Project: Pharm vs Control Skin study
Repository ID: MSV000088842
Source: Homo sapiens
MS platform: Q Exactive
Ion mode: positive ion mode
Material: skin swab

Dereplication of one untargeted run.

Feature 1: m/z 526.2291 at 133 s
strong (>30%): 211.0757 [C14H11O2+] 311.1284
medium (5-30%): 253.0862 [C16H13O3+] 275.1075 [C19H15O2+] 251.1060 312.9675 293.1171 312.9989 225.0921 [C15H13O2+] 257.0954 347.1492 [C19H23O6+ (loss of C6H13NO5)] 449.4084 396.4231 141.8314 78.9786
ID: Ion C25H36NO11+, likely [M+NH4]+ of C25H32O11; structure open. Class: Diarylheptanoids. (p = 0.95)

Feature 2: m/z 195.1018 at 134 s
strong (>30%): 107.0493 [C7H7O+ (loss of C4H8O2)] 195.1019 [C11H15O3+ (precursor)] 163.0756 [C10H11O2+ (loss of CH4O)] 167.0705 [C9H11O3+ (loss of C2H4)] 135.0805 [C9H11O+ (loss of C2H4O2)]
medium (5-30%): 149.0962 [C10H13O+ (loss of CH2O2)] 107.0858 [C8H11+ (loss of C3H4O3)] 131.0858 [C10H11+ (loss of CH2O2 + H2O)] 177.0906 [C11H13O2+ (loss of H2O)] 99.0442 [C5H7O2+ (loss of C6H8O)] 105.0701 [C8H9+ (loss of C3H6O3)] 69.0340 [C4H5O+ (loss of C7H10O2)] 93.0702 [C7H9+ (loss of C4H6O3)] 159.0808 [C11H11O+ (loss of 2 H2O)] 125.0598 [C7H9O2+ (loss of C4H6O)] 121.0649 [C8H9O+ (loss of C3H6O2)] 153.0918 [C9H13O2+ (loss of C2H2O)] 95.0494 [C6H7O+ (loss of C5H8O2)]
ID: Ion formula C11H15O3+; adduct and structure open. (p = 1.00)

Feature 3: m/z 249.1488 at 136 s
strong (>30%): 121.0649 [C8H9O+ (loss of C7H12O2)] 173.0962 [C12H13O+ (loss of C3H8O2)] 109.0650 [C7H9O+ (loss of C8H12O2)] 249.1473 [C15H21O3+ (precursor)] 131.0860 [C10H11+ (loss of C5H10O3)] 149.0600 [C9H9O2+ (loss of C6H12O)] 189.1281 [C13H17O+ (loss of C2H4O2)] 191.1071 [C12H15O2+ (loss of C3H6O)] 231.1392 [C15H19O2+ (loss of H2O)] 123.0806 145.1014 [C11H13+ (loss of C4H8O3)] 149.0968 [C10H13O+ (loss of C5H8O2)] 189.0919 [C12H13O2+ (loss of C3H8O)] 171.1166 [C13H15+ (loss of C2H6O3)] 213.1286 [C15H17O+ (loss of 2 H2O)] 161.0968 [C11H13O+ (loss of C4H8O2)] 191.0691 167.0710 [C9H11O3+ (loss of C6H10)]
ID: Ion formula C15H21O3+; adduct and structure open. (p = 1.00)

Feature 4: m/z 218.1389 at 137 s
strong (>30%): 183.1018 [C10H15O3+ (loss of H2O + NH3)] 99.0441 [C5H7O2+ (loss of C5H13NO2)]
medium (5-30%): 165.0913 [C10H13O2+ (loss of 2 H2O + NH3)] 155.1070 [C9H15O2+ (loss of CH5NO2)] 155.0701 [C8H11O3+ (loss of C2H9NO)] 127.0757 [C7H11O2+ (loss of C3H9NO2)] 141.0910 [C8H13O2+ (loss of C2H7NO2)] 95.0493 [C6H7O+ (loss of C4H13NO3)] 123.0804 81.0702 [C6H9+ (loss of C4H11NO4)] 125.0600 [C7H9O2+ (loss of C3H11NO2)] 119.0859 [C9H11+ (loss of CH9NO4)] 137.0963 [C9H13O+ (loss of CH7NO3)]
weak (<5%): 197.0650 141.0676 59.9148
ID: Ion formula C10H20NO4+; adduct and structure open. (p = 1.00)

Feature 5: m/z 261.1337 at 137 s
strong (>30%): 123.0806 151.0757 [C9H11O2+ (loss of C3H10O4)] 243.1232 [C12H19O5+ (loss of H2O)]
medium (5-30%): 95.0857 [C7H11+ (loss of C5H10O6)] 141.0912 [C8H13O2+ (loss of C4H8O4)] 81.0702 [C6H9+ (loss of C6H12O6)] 187.0968 [C9H15O4+ (loss of C3H6O2)] 169.0861 [C9H13O3+ (loss of C3H8O3)] 105.0700 [C8H9+ (loss of C4H12O6)] 79.0545 [C6H7+ (loss of C6H14O6)]
weak (<5%): 99.0441 [C5H7O2+ (loss of C7H14O4)]
ID: Ion C12H21O6+, likely [M+H]+ of C12H20O6; structure open. (p = 0.80)
